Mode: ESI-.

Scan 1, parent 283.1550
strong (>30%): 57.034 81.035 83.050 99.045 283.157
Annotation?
Ion formula C15H23O5-; adduct and structure open. Confidence 0.99. Retention time: 506 s. Collision energy 30.
Peaks: 283.157 precursor | 99.045 C5H7O2- (loss of C10H16O3) | 83.050 C5H7O- | 81.035 C5H5O- | 57.034 C3H5O-

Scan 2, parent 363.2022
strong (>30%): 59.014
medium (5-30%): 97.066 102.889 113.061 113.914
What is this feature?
Ion formula C17H31O8-; adduct and structure open. Confidence 0.97. Retention time: 506 s. Collision energy 30.
Peaks: 113.061 C6H9O2- | 97.066 C6H9O- | 59.014 C2H3O2-

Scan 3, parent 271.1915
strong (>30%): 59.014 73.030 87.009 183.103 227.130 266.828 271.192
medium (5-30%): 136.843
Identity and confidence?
Ion formula C15H27O4-; adduct and structure open. Confidence 1.00. Retention time: 506 s. Collision energy 30.
Peaks: 271.192 precursor | 227.130 C12H19O4- (loss of C3H8) | 183.103 C10H15O3- (loss of C5H12O) | 87.009 C3H3O3- (loss of C12H24O) | 73.030 C3H5O2- (loss of C12H22O2) | 59.014 C2H3O2-

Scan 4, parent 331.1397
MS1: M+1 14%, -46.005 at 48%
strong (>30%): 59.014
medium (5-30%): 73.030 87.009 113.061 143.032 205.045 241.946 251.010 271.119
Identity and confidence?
Ion formula C15H23O8-; adduct and structure open. Confidence 0.99. Retention time: 507 s. Collision energy 30.
Peaks: 271.119 C13H19O6- (loss of C2H4O2) | 113.061 C6H9O2- | 87.009 C3H3O3- | 73.030 C3H5O2- | 59.014 C2H3O2-

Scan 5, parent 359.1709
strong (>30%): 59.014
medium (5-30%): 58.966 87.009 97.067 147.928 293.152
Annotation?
Ion formula C17H27O8-; adduct and structure open. Confidence 0.97. Retention time: 507 s. Collision energy 30.
Peaks: 87.009 C3H3O3- | 59.014 C2H3O2-

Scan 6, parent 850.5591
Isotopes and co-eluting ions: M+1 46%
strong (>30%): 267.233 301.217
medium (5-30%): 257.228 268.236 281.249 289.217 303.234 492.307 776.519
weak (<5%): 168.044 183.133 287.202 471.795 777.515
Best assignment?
C47H81NO10P-; most likely C45H78NO8P as [M+CH3COO]-. No structure assigned. Confidence 0.96. Retention time: 507 s. Collision energy 30.
Peaks: 301.217 C20H29O2- | 289.217 C19H29O2- | 281.249 C18H33O2- | 267.233 C17H31O2- | 257.228 C19H29-

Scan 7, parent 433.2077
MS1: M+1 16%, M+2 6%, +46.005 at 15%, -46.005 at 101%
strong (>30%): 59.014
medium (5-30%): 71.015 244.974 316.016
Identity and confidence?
Ion formula C20H33O10-; adduct and structure open. Confidence 0.96. Retention time: 507 s. Collision energy 30.
Peaks: 71.015 C3H3O2- | 59.014 C2H3O2-

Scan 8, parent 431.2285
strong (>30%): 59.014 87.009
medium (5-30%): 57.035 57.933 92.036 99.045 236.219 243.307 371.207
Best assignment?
Ion formula C21H35O9-; adduct and structure open. Confidence 0.98. Retention time: 507 s. Collision energy 30.
Peaks: 371.207 C19H31O7- (loss of C2H4O2) | 99.045 C5H7O2- | 87.009 C3H3O3- | 59.014 C2H3O2- | 57.035 C3H5O-

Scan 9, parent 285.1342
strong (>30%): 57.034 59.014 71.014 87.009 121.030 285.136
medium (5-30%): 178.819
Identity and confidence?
Ion formula C14H21O6-; adduct and structure open. Possibly formed in the source. Confidence 0.98. Retention time: 507 s. Collision energy 30.
Peaks: 285.136 precursor | 121.030 C7H5O2- (loss of C7H16O4) | 87.009 C3H3O3- (loss of C11H18O3) | 71.014 C3H3O2- | 59.014 C2H3O2- | 57.034 C3H5O-

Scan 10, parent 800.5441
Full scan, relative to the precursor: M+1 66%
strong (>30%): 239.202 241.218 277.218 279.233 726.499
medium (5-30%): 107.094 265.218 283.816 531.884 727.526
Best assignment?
Ion formula probably C43H79NO10P-. Retention time: 507 s. Collision energy 30.
Peaks: 279.233 C18H31O2- | 277.218 C18H29O2- | 241.218 C15H29O2- | 239.202 C15H27O2-

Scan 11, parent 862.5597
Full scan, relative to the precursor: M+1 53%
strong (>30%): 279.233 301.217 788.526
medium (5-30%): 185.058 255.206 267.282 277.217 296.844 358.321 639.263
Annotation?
[M+CH3COO]- of PC 18:2_20:5, C46H78NO8P (rule-based lipid annotation). Chain lengths come from the fragments; sn-positions and double-bond positions are open. Retention time: 507 s. Collision energy 30.
Peaks: 788.526 C45H75NO8P- (loss of C3H6O2) | 301.217 C20H29O2- | 279.233 C18H31O2- | 277.217 C18H29O2- | 185.058 C5H14O5P-

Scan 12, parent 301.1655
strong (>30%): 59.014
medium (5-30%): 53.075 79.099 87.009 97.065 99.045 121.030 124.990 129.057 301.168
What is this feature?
Ion formula C15H25O6-; adduct and structure open. Confidence 0.99. Retention time: 507 s. Collision energy 30.
Peaks: 301.168 precursor | 129.057 C6H9O3- (loss of C9H16O3) | 121.030 C7H5O2- (loss of C8H20O4) | 99.045 C5H7O2- | 97.065 C6H9O- | 87.009 C3H3O3- | 59.014 C2H3O2-

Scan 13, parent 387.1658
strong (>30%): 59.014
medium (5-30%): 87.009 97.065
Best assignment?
Ion formula C18H27O9-; adduct and structure open. Confidence 0.98. Retention time: 508 s. Collision energy 30.
Peaks: 97.065 C6H9O- | 87.009 C3H3O3- | 59.014 C2H3O2-

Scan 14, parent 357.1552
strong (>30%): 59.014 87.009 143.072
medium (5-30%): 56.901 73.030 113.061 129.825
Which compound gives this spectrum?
Ion formula C17H25O8-; adduct and structure open. Confidence 0.98. Retention time: 508 s. Collision energy 30.
Peaks: 143.072 C7H11O3- | 113.061 C6H9O2- | 87.009 C3H3O3- | 73.030 C3H5O2- | 59.014 C2H3O2-

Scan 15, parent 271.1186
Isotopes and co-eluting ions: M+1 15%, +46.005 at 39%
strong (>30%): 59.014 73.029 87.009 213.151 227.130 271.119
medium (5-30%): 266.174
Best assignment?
Ion formula probably C13H19O6-. Confidence 0.68. Retention time: 508 s. Collision energy 30.
Peaks: 271.119 precursor | 227.130 C12H19O4- (loss of CO2) | 87.009 C3H3O3- (loss of C10H16O3) | 73.029 C3H5O2- (loss of C10H14O4) | 59.014 C2H3O2-

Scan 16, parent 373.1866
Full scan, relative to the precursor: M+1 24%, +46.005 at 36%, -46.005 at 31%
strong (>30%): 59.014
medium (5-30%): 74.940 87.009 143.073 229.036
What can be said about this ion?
Ion formula C18H29O8-; adduct and structure open. Confidence 0.92. Retention time: 509 s. Collision energy 30.
Peaks: 229.036 C9H9O7- (loss of C9H20O) | 87.009 C3H3O3- | 59.014 C2H3O2-

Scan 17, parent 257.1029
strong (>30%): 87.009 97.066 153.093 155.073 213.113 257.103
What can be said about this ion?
Ion formula C12H17O6-; adduct and structure open. Confidence 0.99. Retention time: 509 s. Collision energy 30.
Peaks: 257.103 precursor | 213.113 C11H17O4- (loss of CO2) | 153.093 C9H13O2- (loss of C3H4O4) | 97.066 C6H9O- (loss of C6H8O5) | 87.009 C3H3O3- (loss of C9H14O3)

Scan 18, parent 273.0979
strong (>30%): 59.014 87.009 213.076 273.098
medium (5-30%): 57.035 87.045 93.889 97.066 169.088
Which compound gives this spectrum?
Ion formula C12H17O7-; adduct and structure open. Confidence 0.99. Retention time: 509 s. Collision energy 30.
Peaks: 273.098 precursor | 213.076 C10H13O5- (loss of C2H4O2) | 169.088 C9H13O3- (loss of C3H4O4) | 97.066 C6H9O- (loss of C6H8O6) | 87.045 C4H7O2- (loss of C8H10O5) | 87.009 C3H3O3- (loss of C9H14O4) | 59.014 C2H3O2- | 57.035 C3H5O-

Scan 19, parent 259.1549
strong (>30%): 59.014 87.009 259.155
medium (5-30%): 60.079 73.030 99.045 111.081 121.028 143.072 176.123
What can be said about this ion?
Ion formula C13H23O5-; adduct and structure open. Confidence 1.00. Retention time: 509 s. Collision energy 30.
Peaks: 259.155 precursor | 143.072 C7H11O3- (loss of C6H12O2) | 111.081 C7H11O- (loss of C6H12O4) | 99.045 C5H7O2- (loss of C8H16O3) | 87.009 C3H3O3- (loss of C10H20O2) | 73.030 C3H5O2- (loss of C10H18O3) | 59.014 C2H3O2-

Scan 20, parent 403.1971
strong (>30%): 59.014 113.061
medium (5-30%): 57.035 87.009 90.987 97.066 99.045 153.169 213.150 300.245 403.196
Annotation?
Ion formula C19H31O9-; adduct and structure open. Confidence 1.00. Retention time: 509 s. Collision energy 30.
Peaks: 403.196 precursor | 213.150 C12H21O3- (loss of C7H10O6) | 113.061 C6H9O2- | 99.045 C5H7O2- | 97.066 C6H9O- | 87.009 C3H3O3- | 59.014 C2H3O2- | 57.035 C3H5O-

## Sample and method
Source: Caenorhabditis elegans
Instrument: Thermo Orbitrap ID-X Tribrid
Sample metadata: method: negative mode lipidomics, C18; genotype: osm-8(dr170) mutant; time: day 1 adult; material: whole worms (day 1 adults); medium: NGM plates with OP50, 51 mM NaCl; chromatography: Reversed phase; Thermo Accucore Vanquish C18+ UHPLC (100 x 2.1mm, 1.5um)
Dataset: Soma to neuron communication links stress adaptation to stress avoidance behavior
